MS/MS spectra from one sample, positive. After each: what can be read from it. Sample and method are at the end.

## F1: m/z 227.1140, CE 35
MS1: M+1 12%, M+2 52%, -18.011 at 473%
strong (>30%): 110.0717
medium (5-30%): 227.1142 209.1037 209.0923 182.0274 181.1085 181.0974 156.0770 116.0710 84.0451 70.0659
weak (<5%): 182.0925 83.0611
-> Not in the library, but it fragments like histidyl-dl-valine (CC(C)C(NC(=O)C(N)Cc1c[nH]cn1)C(=O)O) offset by -28.0313 = -C2H4. Likely C9H14N4O3, observed as [M+H]+. The formula is firmer than the structure. Eluted at 4.3 min.
Peaks: 70.0659 C4H8N+ loss of C5H7N3O3; 83.0611 C4H7N2+ loss of C5H8N2O3; 84.0451 C4H6NO+ loss of C5H9N3O2; 110.0717 C5H8N3+ loss of C4H7NO3; 116.0710 C5H10NO2+ loss of C4H5N3O; 156.0770 C6H10N3O2+ loss of C3H5NO; 181.1085 C8H13N4O+ loss of CH2O2; 209.1037 C9H13N4O2+ loss of H2O; 227.1142 C9H15N4O3+ precursor

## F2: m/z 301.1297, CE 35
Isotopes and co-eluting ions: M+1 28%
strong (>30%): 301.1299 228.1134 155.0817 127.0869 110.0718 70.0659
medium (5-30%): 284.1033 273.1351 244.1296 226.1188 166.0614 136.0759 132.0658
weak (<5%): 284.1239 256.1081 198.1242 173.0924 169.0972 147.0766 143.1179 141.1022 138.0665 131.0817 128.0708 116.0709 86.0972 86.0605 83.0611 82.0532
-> Ion formula C15H17N4O3+; adduct and structure open. This ion alone may not settle the call. Eluted at 4.3 min.
Peaks: 70.0659 C4H8N+; 83.0611 C4H7N2+; 86.0972 C5H12N+; 110.0718 C5H8N3+ loss of C10H9NO3; 127.0869 C6H11N2O+ loss of C9H6N2O2; 131.0817 C5H11N2O2+ loss of C10H6N2O; 132.0658 C5H10NO3+ loss of C10H7N3; 136.0759 C8H10NO+ loss of C7H7N3O2; 138.0665 C6H8N3O+ loss of C9H9NO2; 141.1022 C7H13N2O+ loss of C8H4N2O2; 155.0817 C7H11N2O2+ loss of C8H6N2O; 166.0614 C7H8N3O2+ loss of C8H9NO; 169.0972 C8H13N2O2+ loss of C7H4N2O; 228.1134 C13H14N3O+ loss of C2H3NO2; 273.1351 C14H17N4O2+ loss of CO; 284.1033 C15H14N3O3+ loss of NH3; 301.1299 C15H17N4O3+ precursor

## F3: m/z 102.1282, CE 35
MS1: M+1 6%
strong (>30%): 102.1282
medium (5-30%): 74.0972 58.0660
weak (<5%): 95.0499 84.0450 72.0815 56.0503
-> Ion C6H16N+, likely [M+H]+ of C6H15N; structure open. Class: Organonitrogen compounds. Eluted at 4.3 min.
Peaks: 58.0660 C3H8N+ loss of C3H8; 72.0815 C4H10N+ loss of C2H6; 74.0972 C4H12N+ loss of C2H4; 102.1282 C6H16N+ precursor
Ranked candidates for C6H15N [M+H]+: Triethylamine, CCN(CC)CC 0.55; something else 0.45

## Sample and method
Source: Bacteroides fragilis
Instrument: Thermo Q-Exactive HF
Material: microbial cells
Treatment: 13C-labelled inulin tracer
Method: HILIC-HRMS
Strain: ATCC 25285
Time: 24 h
Sample: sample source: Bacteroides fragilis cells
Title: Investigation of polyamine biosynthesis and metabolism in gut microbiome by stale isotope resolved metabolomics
